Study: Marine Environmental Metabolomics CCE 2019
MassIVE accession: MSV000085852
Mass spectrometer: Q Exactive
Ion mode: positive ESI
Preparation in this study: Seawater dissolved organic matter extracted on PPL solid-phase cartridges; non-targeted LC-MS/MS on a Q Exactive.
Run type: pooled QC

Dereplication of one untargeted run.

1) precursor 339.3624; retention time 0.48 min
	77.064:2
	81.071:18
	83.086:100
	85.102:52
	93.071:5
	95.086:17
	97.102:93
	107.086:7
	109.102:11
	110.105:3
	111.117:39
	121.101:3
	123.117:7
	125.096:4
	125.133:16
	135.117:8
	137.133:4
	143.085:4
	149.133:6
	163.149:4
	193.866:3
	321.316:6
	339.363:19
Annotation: Fragments: 111.117 C8H15+, 97.102 C7H13+, 95.086 C7H11+, 85.102 C6H13+, 83.086 C6H11+, 81.071 C6H9+. Ion formula C23H47O+; adduct and structure open. (p = 0.94)

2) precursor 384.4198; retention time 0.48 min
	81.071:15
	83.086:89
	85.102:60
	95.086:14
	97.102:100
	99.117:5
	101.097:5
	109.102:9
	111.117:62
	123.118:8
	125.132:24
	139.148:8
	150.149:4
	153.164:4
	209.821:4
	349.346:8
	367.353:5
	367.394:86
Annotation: Ion formula C25H54NO+; adduct and structure open. (p = 1.00)

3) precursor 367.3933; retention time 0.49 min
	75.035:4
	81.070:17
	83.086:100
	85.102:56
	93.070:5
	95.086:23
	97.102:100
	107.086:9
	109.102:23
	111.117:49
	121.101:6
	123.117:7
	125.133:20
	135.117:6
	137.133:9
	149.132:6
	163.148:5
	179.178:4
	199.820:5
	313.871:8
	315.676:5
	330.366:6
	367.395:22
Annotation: Ion formula C25H51O+; adduct and structure open. This ion alone may not settle the call. (p = 0.96)

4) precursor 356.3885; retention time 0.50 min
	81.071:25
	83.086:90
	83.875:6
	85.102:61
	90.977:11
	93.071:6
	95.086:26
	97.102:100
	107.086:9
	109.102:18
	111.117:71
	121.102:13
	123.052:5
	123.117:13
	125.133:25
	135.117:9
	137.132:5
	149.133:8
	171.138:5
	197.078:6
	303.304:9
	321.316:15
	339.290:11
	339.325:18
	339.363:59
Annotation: Peaks explained: 339.363 C23H47O+, 111.117 C8H15+, 97.102 C7H13+, 95.086 C7H11+, 85.102 C6H13+, 83.086 C6H11+. C23H50NO+; most likely C23H46O as [M+NH4]+. No structure assigned. (p = 0.84)

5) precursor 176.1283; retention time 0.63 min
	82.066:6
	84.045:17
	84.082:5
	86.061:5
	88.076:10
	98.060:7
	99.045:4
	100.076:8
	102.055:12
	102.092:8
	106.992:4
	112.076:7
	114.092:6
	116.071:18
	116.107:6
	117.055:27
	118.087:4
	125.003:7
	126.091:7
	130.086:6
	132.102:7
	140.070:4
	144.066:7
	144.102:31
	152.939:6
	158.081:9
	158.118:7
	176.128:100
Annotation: Fragments: 144.102 C7H14NO2+, 117.055 C5H9O3+. C8H18NO3+; most likely C8H17NO3 as [M+H]+. No structure assigned. (p = 0.91)
